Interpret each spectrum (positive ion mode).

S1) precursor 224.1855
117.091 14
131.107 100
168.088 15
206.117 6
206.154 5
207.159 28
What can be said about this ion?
Ion C10H26NO4+, likely [M+NH4]+ of C10H22O4; structure open. Likely class: Organooxygen compounds. Retention 4.7 min.
Chance of each structure for C10H22O4 [M+NH4]+: 3-[3-(3-methoxypropoxy)propoxy]propan-1-ol, COCCCOCCCOCCCO: 0.09; COCC(C)OCC(C)OCC(C)O: 0.04; none of these: 0.87
Peak assignments: 117.091 = C6H13O2+; 131.107 = C7H15O2+ loss of C3H11NO2; 207.159 = C10H23O4+ loss of NH3

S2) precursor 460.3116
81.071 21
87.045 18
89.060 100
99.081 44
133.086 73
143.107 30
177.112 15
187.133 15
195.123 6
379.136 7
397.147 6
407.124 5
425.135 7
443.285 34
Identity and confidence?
Ion C20H46NO10+, likely [M+NH4]+ of C20H42O10; structure open. Likely class: Organooxygen compounds. Retention 4.9 min.
Peak assignments: 81.071 = C6H9+; 87.045 = C4H7O2+; 89.060 = C4H9O2+; 99.081 = C6H11O+; 133.086 = C6H13O3+; 143.107 = C8H15O2+; 177.112 = C8H17O4+; 187.133 = C10H19O3+; 195.123 = C8H19O5+; 443.285 = C20H43O10+ loss of NH3

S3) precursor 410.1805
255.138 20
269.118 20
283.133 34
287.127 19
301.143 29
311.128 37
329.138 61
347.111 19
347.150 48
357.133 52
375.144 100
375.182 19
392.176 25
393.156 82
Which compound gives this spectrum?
Ion C20H28NO8+, likely [M+NH4]+ of C20H24O8; structure open. Retention 4.9 min.
Peak assignments: 255.138 = C17H19O2+; 269.118 = C17H17O3+; 283.133 = C18H19O3+; 301.143 = C18H21O4+; 311.128 = C19H19O4+ loss of CH9NO4; 329.138 = C19H21O5+ loss of CH7NO3; 347.150 = C19H23O6+ loss of CH5NO2; 357.133 = C20H21O6+ loss of 2 H2O + NH3; 375.144 = C20H23O7+ loss of H2O + NH3; 393.156 = C20H25O8+ loss of NH3

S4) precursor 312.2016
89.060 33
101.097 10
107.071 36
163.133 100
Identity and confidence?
Ion C13H30NO7+, likely [M+NH4]+ of C13H26O7; structure open. Retention 4.7 min.
Chance of each structure for C13H26O7 [M+NH4]+: CCCCOCCOCCOC1OCC(O)C(O)C1O (in silico): 0.11; none of these: 0.89
Peak assignments: 89.060 = C4H9O2+; 101.097 = C6H13O+; 107.071 = C4H11O3+; 163.133 = C8H19O3+

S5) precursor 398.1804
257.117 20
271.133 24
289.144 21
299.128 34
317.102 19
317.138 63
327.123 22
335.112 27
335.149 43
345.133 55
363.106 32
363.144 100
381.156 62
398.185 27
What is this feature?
The ion is C19H28NO8+. Retention 4.7 min.
Peak assignments: 257.117 = C16H17O3+; 271.133 = C17H19O3+; 289.144 = C17H21O4+; 299.128 = C18H19O4+ loss of CH9NO4; 317.102 = C17H17O6+ loss of C2H11NO2; 317.138 = C18H21O5+ loss of CH7NO3; 327.123 = C19H19O5+ loss of H9NO3; 335.149 = C18H23O6+ loss of CH5NO2; 345.133 = C19H21O6+ loss of 2 H2O + NH3; 363.144 = C19H23O7+ loss of H2O + NH3; 381.156 = C19H25O8+ loss of NH3; 398.185 = C19H28NO8+ precursor

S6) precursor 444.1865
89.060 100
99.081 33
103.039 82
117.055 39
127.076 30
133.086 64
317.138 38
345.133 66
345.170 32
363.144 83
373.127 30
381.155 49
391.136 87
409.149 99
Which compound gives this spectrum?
Ion C20H30NO10+, likely [M+NH4]+ of C20H26O10; structure open. Retention 4.9 min.
Peak assignments: 89.060 = C4H9O2+; 99.081 = C6H11O+; 103.039 = C4H7O3+; 117.055 = C5H9O3+; 127.076 = C7H11O2+; 133.086 = C6H13O3+; 317.138 = C18H21O5+; 345.133 = C19H21O6+ loss of CH9NO4; 363.144 = C19H23O7+ loss of CH7NO3; 381.155 = C19H25O8+ loss of CH5NO2

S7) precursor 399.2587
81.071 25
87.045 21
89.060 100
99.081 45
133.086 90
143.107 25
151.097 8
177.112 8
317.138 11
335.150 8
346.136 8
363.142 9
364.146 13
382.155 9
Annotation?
Ion C18H39O9+, likely [M+H]+ of C18H38O9; structure open. Retention 4.7 min.
Peak assignments: 81.071 = C6H9+; 87.045 = C4H7O2+; 89.060 = C4H9O2+; 99.081 = C6H11O+; 133.086 = C6H13O3+; 143.107 = C8H15O2+; 151.097 = C6H15O4+; 177.112 = C8H17O4+

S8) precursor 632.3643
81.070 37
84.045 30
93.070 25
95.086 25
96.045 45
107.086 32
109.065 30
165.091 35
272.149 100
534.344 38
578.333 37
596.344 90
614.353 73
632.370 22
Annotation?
Best ion formula, uncertain: C31H54NO12+. Retention 4.6 min.
Peak assignments: 81.070 = C6H9+; 84.045 = C4H6NO+; 93.070 = C7H9+; 95.086 = C7H11+; 96.045 = C5H6NO+; 107.086 = C8H11+; 109.065 = C7H9O+; 165.091 = C10H13O2+; 272.149 = C13H22NO5+; 534.344 = C30H48NO7+ loss of CH6O5; 578.333 = C31H48NO9+ loss of 3 H2O; 596.344 = C31H50NO10+ loss of 2 H2O; 614.353 = C31H52NO11+ loss of H2O; 632.370 = C31H54NO12+ precursor

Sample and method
Source given for the study: environmental samples
Instrument: Q Exactive
Preparation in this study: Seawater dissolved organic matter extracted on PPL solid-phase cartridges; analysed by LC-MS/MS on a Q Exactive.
This injection: material: seawater dissolved organic matter (PPL extract); setting: coastal survey (SMART); extract: PPL solid phase extraction
Data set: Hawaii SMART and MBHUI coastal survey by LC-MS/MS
